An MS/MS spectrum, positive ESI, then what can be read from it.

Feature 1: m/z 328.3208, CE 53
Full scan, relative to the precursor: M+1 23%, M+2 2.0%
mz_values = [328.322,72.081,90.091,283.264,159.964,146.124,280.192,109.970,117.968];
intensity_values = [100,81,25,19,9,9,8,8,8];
Ion formula C20H42NO2+; adduct and structure open. It comes off at 30.5 min.
Fragment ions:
328.322 C20H42NO2+ precursor
283.264 C18H35O2+ (loss of C2H7N)
90.091 C4H12NO+
72.081 C4H10N+

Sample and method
Mass spectrometer: Thermo Q Exactive Orbitrap
Sample metadata: run type: pooled QC; chromatography: HILIC; Merck SeQuant ZIC-HILIC (150 x 2.1 mm, 5 µm); material: Duodenum; treatment group: Quality Control
Study: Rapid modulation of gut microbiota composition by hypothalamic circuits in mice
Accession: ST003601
